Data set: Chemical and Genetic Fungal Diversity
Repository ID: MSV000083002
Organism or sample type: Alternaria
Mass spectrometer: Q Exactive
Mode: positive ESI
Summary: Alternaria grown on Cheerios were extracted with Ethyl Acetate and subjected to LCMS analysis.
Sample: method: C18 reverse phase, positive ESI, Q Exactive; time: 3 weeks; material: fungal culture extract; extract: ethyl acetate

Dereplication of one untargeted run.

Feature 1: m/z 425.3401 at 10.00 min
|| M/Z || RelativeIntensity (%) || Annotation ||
|| 57.0700 || 14 || C4H9+ ||
|| 69.0698 || 76 || C5H9+ ||
|| 81.0697 || 11 || C6H9+ ||
|| 83.0853 || 21 || C6H11+ ||
|| 85.0646 || 75 || C5H9O+ ||
|| 113.0595 || 35 || C6H9O2+ ||
|| 173.0957 || 21 || C12H13O+ ||
|| 301.2151 || 40 || C20H29O2+ loss of C9H16 ||
|| 407.3294 || 11 || C29H43O+ loss of H2O ||
|| 425.3405 || 100 || precursor ||
Likely formula C29H44O2 ([M+H]+, ion C29H45O2+). Class: Steroids and steroid derivatives. (p = 0.81)

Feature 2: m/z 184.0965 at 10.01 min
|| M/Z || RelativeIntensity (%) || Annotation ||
|| 116.9716 || 8 ||  ||
|| 117.9795 || 9 ||  ||
|| 125.0595 || 31 || C7H9O2+ loss of C2H5NO ||
|| 132.9667 || 6 ||  ||
|| 139.0751 || 40 || C8H11O2+ loss of CH3NO ||
|| 141.9831 || 18 ||  ||
|| 142.0496 || 9 || C6H8NO3+ loss of C3H6 ||
|| 166.0860 || 11 || C9H12NO2+ loss of H2O ||
|| 167.0699 || 24 || C9H11O3+ loss of NH3 ||
|| 184.0964 || 100 || precursor ||
The ion is C9H14NO3+. (p = 0.99).
Structure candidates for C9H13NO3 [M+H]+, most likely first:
  3-Aipta, CC(=O)C1=C(O)C(C(C)C)NC1=O, p=0.10
  not listed, p=0.90

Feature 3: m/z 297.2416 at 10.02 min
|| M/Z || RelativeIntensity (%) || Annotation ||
|| 67.0542 || 28 || C5H7+ ||
|| 69.0698 || 14 || C5H9+ ||
|| 81.0698 || 41 || C6H9+ ||
|| 95.0853 || 100 || C7H11+ ||
|| 100.0755 || 11 ||  ||
|| 109.1010 || 28 || C8H13+ loss of C10H20O3 ||
|| 113.0958 || 37 || C7H13O+ loss of C11H20O2 ||
|| 123.1164 || 14 || C9H15+ loss of C9H18O3 ||
|| 256.2629 || 9 ||  ||
|| 279.2311 || 21 || C18H31O2+ loss of H2O ||
The ion is C18H33O3+. (p = 1.00)

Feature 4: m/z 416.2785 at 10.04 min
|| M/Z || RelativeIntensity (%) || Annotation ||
|| 58.0653 || 43 || C3H8N+ ||
|| 134.0962 || 19 || C9H12N+ ||
|| 151.0750 || 25 || C9H11O2+ ||
|| 153.0543 || 100 || C8H9O3+ ||
|| 156.1016 || 29 || C8H14NO2+ ||
|| 168.1016 || 26 || C9H14NO2+ ||
|| 193.0855 || 20 || C11H13O3+ ||
|| 200.0914 || 89 || C9H14NO4+ ||
|| 398.2681 || 88 || C25H36NO3+ loss of H2O ||
|| 399.2709 || 19 ||  ||
Likely formula C25H37NO4 ([M+H]+, ion C25H38NO4+). (p = 0.96).
Structure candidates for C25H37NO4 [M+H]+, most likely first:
  CC1CC(C)C2C(C=CC(C3(C)OC3C)C2C(=O)C2=C(O)C(C(C)C)N(C)C2=O)C1, p=0.20
  not listed, p=0.80

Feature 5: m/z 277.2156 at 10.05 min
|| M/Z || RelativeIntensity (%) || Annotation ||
|| 79.0541 || 40 || C6H7+ loss of C12H22O2 ||
|| 81.0697 || 35 || C6H9+ loss of C12H20O2 ||
|| 93.0697 || 100 || C7H9+ loss of C11H20O2 ||
|| 95.0854 || 28 || C7H11+ loss of C11H18O2 ||
|| 107.0853 || 60 || C8H11+ loss of C10H18O2 ||
|| 121.1009 || 43 ||  ||
|| 135.1166 || 68 || C10H15+ loss of C8H14O2 ||
|| 140.0339 || 28 ||  ||
|| 149.1323 || 31 || C11H17+ loss of C7H12O2 ||
|| 277.2156 || 92 || precursor ||
The ion is C18H29O2+. (p = 1.00)

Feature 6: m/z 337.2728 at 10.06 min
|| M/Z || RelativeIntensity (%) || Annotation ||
|| 55.0544 || 19 || C4H7+ ||
|| 57.0337 || 18 || C3H5O+ ||
|| 67.0542 || 44 || C5H7+ ||
|| 69.0698 || 34 || C5H9+ ||
|| 81.0697 || 62 || C6H9+ ||
|| 83.0853 || 27 || C6H11+ ||
|| 95.0853 || 56 || C7H11+ ||
|| 97.1010 || 17 || C7H13+ ||
|| 109.1010 || 26 || C8H13+ ||
|| 337.2725 || 100 || precursor ||
The ion is C21H37O3+. Possibly formed in the source. (p = 1.00)

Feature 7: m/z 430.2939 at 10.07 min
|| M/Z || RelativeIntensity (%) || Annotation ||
|| 57.0700 || 18 || C4H9+ ||
|| 71.0854 || 15 ||  ||
|| 151.0750 || 19 ||  ||
|| 165.0906 || 18 ||  ||
|| 167.0699 || 83 ||  ||
|| 170.1171 || 28 || C9H16NO2+ ||
|| 182.1171 || 26 || C10H16NO2+ ||
|| 214.1068 || 100 || C10H16NO4+ ||
|| 394.2728 || 15 || C26H36NO2+ loss of 2 H2O ||
|| 412.2833 || 69 || C26H38NO3+ loss of H2O ||
C26H39NO4, [M+H]+: C(C)C(C)c1c(O)c(C(=O)C2C3C(C)CC(C)CC3C=CC2C2(C)OC2C)c(O)n1C or an isomer (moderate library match).

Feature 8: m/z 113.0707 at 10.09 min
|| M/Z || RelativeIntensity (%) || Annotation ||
|| 54.0341 || 12 || C3H4N+ loss of C2H5NO ||
|| 69.0334 || 10 || C4H5O+ loss of CH4N2 ||
|| 70.0651 || 4 || C4H8N+ loss of HNCO ||
|| 71.0603 || 2 ||  ||
|| 83.0602 || 100 || C4H7N2+ loss of CH2O ||
|| 84.0635 || 4 ||  ||
|| 95.0601 || 3 ||  ||
|| 96.0806 || 4 ||  ||
|| 113.0707 || 8 || precursor ||
The ion is C5H9N2O+. (p = 1.00).
Structure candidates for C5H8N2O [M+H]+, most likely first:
  2H-pyrimidin-1-ylmethanol, OCN1C=CC=NC1, p=0.24
  N#CCCN1COC1 (in silico), p=0.03
  not listed, p=0.73

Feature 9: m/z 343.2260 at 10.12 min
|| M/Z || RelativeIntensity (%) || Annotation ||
|| 67.0542 || 13 || C5H7+ ||
|| 95.0490 || 20 || C6H7O+ ||
|| 109.1010 || 100 || C8H13+ ||
|| 123.0437 || 17 || C7H7O2+ ||
|| 145.1011 || 11 || C11H13+ loss of C11H18O3 ||
|| 147.1165 || 11 ||  ||
|| 155.0701 || 14 || C8H11O3+ loss of C14H20 ||
|| 187.1477 || 11 || C14H19+ loss of C8H12O3 ||
|| 189.1634 || 13 || C14H21+ loss of C8H10O3 ||
|| 343.2259 || 31 || precursor ||
The ion is C22H31O3+. Class: Prenol lipids. (p = 1.00)

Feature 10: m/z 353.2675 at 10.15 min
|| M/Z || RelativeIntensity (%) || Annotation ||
|| 67.0542 || 40 || C5H7+ ||
|| 81.0697 || 62 || C6H9+ ||
|| 93.0698 || 30 || C7H9+ ||
|| 95.0854 || 49 || C7H11+ ||
|| 107.0853 || 30 || C8H11+ ||
|| 109.1010 || 34 || C8H13+ ||
|| 121.1009 || 34 ||  ||
|| 135.1167 || 30 || C10H15+ ||
|| 243.2101 || 38 || C18H27+ loss of C3H10O4 ||
|| 261.2206 || 100 || C18H29O+ loss of C3H8O3 ||
The ion is C21H37O4+. Class: Fatty Acyls. (p = 1.00)

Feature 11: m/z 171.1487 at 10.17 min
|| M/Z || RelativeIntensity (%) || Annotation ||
|| 55.0543 || 2 ||  ||
|| 72.0443 || 33 || C3H6NO+ loss of C6H13N ||
|| 83.0854 || 8 || C6H11+ loss of C3H8N2O ||
|| 89.0707 || 64 || C3H9N2O+ loss of C6H10 ||
|| 90.0741 || 2 ||  ||
|| 100.1118 || 4 || C6H14N+ loss of C3H5NO ||
|| 130.0501 || 2 ||  ||
|| 171.1487 || 100 || precursor ||
Likely formula C9H18N2O ([M+H]+, ion C9H19N2O+). (p = 0.90).
Structure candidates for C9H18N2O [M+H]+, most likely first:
  3-Cyclohexyl-1,1-dimethylurea, CN(C)C(=O)NC1CCCCC1, p=0.28
  not listed, p=0.72

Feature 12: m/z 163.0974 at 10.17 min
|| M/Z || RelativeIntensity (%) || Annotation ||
|| 54.0340 || 39 || C3H4N+ loss of C5H7N3 ||
|| 81.0446 || 47 || C4H5N2+ loss of C4H6N2 ||
|| 82.0524 || 52 ||  ||
|| 95.0602 || 8 || C5H7N2+ loss of C3H4N2 ||
|| 121.0638 || 7 ||  ||
|| 122.0710 || 100 || C6H8N3+ loss of C2H3N ||
|| 123.0790 || 52 || C6H9N3+• ||
|| 136.0866 || 26 || C7H10N3+ loss of HCN ||
|| 140.0816 || 23 ||  ||
|| 163.0974 || 93 || precursor ||
The ion is C8H11N4+. (p = 1.00)

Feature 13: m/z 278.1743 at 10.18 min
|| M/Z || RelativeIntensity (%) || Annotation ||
|| 67.0542 || 8 || C5H7+ ||
|| 81.0697 || 11 || C6H9+ loss of C10H15NO3 ||
|| 93.0697 || 7 || C7H9+ loss of C9H15NO3 ||
|| 95.0853 || 10 || C7H11+ loss of C9H13NO3 ||
|| 109.1010 || 5 || C8H13+ loss of C8H11NO3 ||
|| 121.1010 || 5 ||  ||
|| 135.1166 || 5 || C10H15+ loss of C6H9NO3 ||
|| 140.0339 || 16 || C6H6NO3+ loss of C10H18 ||
|| 154.0495 || 6 || C7H8NO3+ loss of C9H16 ||
|| 278.1743 || 100 || precursor ||
Likely formula C16H23NO3 ([M+H]+, ion C16H24NO3+). (p = 0.98).
Structure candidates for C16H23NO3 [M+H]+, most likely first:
  Cordypyridone B, C=CC1(C)CC(C)CC(C)C1c1c(O)ccn(O)c1=O, p=0.18
  CC1CC(C)C2c3c(ccn(O)c3=O)OC(C)C2(C)C1, p=0.08
  Asperpyridone A, COn1ccc2c(c1=O)C1C(C)CC(C)CC1C(C)O2, p=0.04
  Hypocrellutin A, CC1CC(C)C2c3c(ccn(O)c3=O)OC(C)(C1)C2C, p=0.04
  Methyl pyridoxatin, C=CC1CC(C)CC(C)C1c1c(O)ccn(OC)c1=O, p=0.03
  not listed, p=0.63

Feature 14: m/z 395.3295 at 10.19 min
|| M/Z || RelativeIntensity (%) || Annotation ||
|| 57.0701 || 16 || C4H9+ ||
|| 69.0698 || 63 || C5H9+ ||
|| 83.0854 || 20 || C6H11+ ||
|| 95.0854 || 10 || C7H11+ ||
|| 97.0648 || 10 || C6H9O+ ||
|| 177.1270 || 17 || C12H17O+ ||
|| 182.1172 || 22 ||  ||
|| 213.1633 || 11 || C16H21+ loss of C12H22O ||
|| 269.1890 || 24 || C19H25O+ loss of C9H18 ||
|| 395.3280 || 100 || precursor ||
The ion is C28H43O+. (p = 0.97)

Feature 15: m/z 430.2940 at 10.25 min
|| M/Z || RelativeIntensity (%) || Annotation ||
|| 167.0699 || 22 ||  ||
|| 170.1171 || 29 || C9H16NO2+ (piece *c1c(O)c(C(C)CC)n(C)c1O) ||
|| 182.1172 || 26 || C10H16NO2+ ||
|| 214.1069 || 100 || C10H16NO4+ ||
|| 340.2260 || 10 || C22H30NO2+ loss of C4H10O2 ||
|| 358.2366 || 12 || C22H32NO3+ (piece *C1C=CC2CC(C)CC(C)C2C1C(=O)c1c(O)c(C(C)CC)n(C)c1O) ||
|| 394.2730 || 18 || C26H36NO2+ loss of 2 H2O ||
|| 412.2834 || 83 || C26H38NO3+ loss of H2O ||
|| 413.2873 || 15 ||  ||
|| 430.2939 || 12 || precursor ||
C26H39NO4, [M+H]+, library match (level 2). SMILES CCC(C)c1c(O)c(C(=O)C2C3C(C)CC(C)CC3C=CC2C2(C)OC2C)c(O)n1C

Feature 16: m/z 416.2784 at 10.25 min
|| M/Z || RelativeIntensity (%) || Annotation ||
|| 58.0653 || 47 || C3H8N+ ||
|| 119.0853 || 16 || C9H11+ ||
|| 151.0749 || 30 || C9H11O2+ ||
|| 156.1016 || 30 || C8H14NO2+ ||
|| 168.1016 || 31 || C9H14NO2+ ||
|| 200.0913 || 100 || C9H14NO4+ ||
|| 312.1693 || 22 ||  ||
|| 380.2570 || 17 || C25H34NO2+ loss of 2 H2O ||
|| 398.2682 || 93 || C25H36NO3+ loss of H2O ||
|| 399.2716 || 18 ||  ||
Likely formula C25H37NO4 ([M+H]+, ion C25H38NO4+). (p = 0.98).
Structure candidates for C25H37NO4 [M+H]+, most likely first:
  CC1CC(C)C2C(C=CC(C3(C)OC3C)C2C(=O)C2=C(O)C(C(C)C)N(C)C2=O)C1, p=0.27
  not listed, p=0.73

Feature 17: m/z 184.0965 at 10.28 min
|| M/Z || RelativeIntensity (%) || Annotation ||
|| 114.9560 || 8 ||  ||
|| 117.9794 || 10 ||  ||
|| 125.0596 || 25 || C7H9O2+ loss of C2H5NO ||
|| 139.0751 || 37 || C8H11O2+ loss of CH3NO ||
|| 139.9877 || 8 ||  ||
|| 141.9831 || 26 ||  ||
|| 142.9918 || 8 ||  ||
|| 166.0856 || 11 || C9H12NO2+ loss of H2O ||
|| 167.0699 || 23 || C9H11O3+ loss of NH3 ||
|| 184.0965 || 100 || precursor ||
The ion is C9H14NO3+. (p = 0.99).
Structure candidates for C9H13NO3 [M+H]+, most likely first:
  3-Aipta, CC(=O)C1=C(O)C(C(C)C)NC1=O, p=0.10
  not listed, p=0.90

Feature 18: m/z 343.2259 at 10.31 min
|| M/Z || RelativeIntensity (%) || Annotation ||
|| 95.0490 || 23 || C6H7O+ ||
|| 109.1010 || 100 || C8H13+ ||
|| 123.0438 || 22 || C7H7O2+ ||
|| 145.1009 || 13 || C11H13+ loss of C11H18O3 ||
|| 147.1166 || 14 ||  ||
|| 155.0699 || 17 || C8H11O3+ loss of C14H20 ||
|| 187.1478 || 16 || C14H19+ loss of C8H12O3 ||
|| 189.1634 || 18 || C14H21+ loss of C8H10O3 ||
|| 311.1999 || 13 || C21H27O2+ loss of CH4O ||
|| 343.2261 || 53 || precursor ||
The ion is C22H31O3+. Class: Prenol lipids. (p = 1.00)

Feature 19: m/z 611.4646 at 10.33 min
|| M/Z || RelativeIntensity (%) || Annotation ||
|| 81.0697 || 83 || C6H9+ ||
|| 95.0853 || 83 || C7H11+ ||
|| 107.0853 || 51 || C8H11+ ||
|| 109.1010 || 68 || C8H13+ ||
|| 121.1009 || 56 ||  ||
|| 123.0438 || 100 || C7H7O2+ ||
|| 135.1165 || 45 || C10H15+ ||
|| 331.2259 || 48 || C21H31O3+ ||
|| 349.2362 || 62 || C21H33O4+ ||
|| 611.4647 || 60 || precursor ||
Ion formula probably C39H63O5+. Another ion of the same compound would help confirm this. (p = 0.69)

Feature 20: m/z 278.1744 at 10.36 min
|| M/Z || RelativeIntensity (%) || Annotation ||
|| 67.0543 || 19 || C5H7+ ||
|| 81.0698 || 25 || C6H9+ loss of C10H15NO3 ||
|| 93.0698 || 5 || C7H9+ loss of C9H15NO3 ||
|| 95.0854 || 23 || C7H11+ loss of C9H13NO3 ||
|| 107.0853 || 5 || C8H11+ loss of C8H13NO3 ||
|| 109.1011 || 14 || C8H13+ loss of C8H11NO3 ||
|| 123.1166 || 10 || C9H15+ loss of C7H9NO3 ||
|| 140.0340 || 17 || C6H6NO3+ loss of C10H18 ||
|| 154.0496 || 6 || C7H8NO3+ loss of C9H16 ||
|| 278.1745 || 100 || precursor ||
Likely formula C16H23NO3 ([M+H]+, ion C16H24NO3+). (p = 0.98).
Structure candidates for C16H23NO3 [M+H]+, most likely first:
  Cordypyridone B, C=CC1(C)CC(C)CC(C)C1c1c(O)ccn(O)c1=O, p=0.18
  CC1CC(C)C2c3c(ccn(O)c3=O)OC(C)C2(C)C1, p=0.08
  Asperpyridone A, COn1ccc2c(c1=O)C1C(C)CC(C)CC1C(C)O2, p=0.04
  Hypocrellutin A, CC1CC(C)C2c3c(ccn(O)c3=O)OC(C)(C1)C2C, p=0.04
  Methyl pyridoxatin, C=CC1CC(C)CC(C)C1c1c(O)ccn(OC)c1=O, p=0.03
  not listed, p=0.63
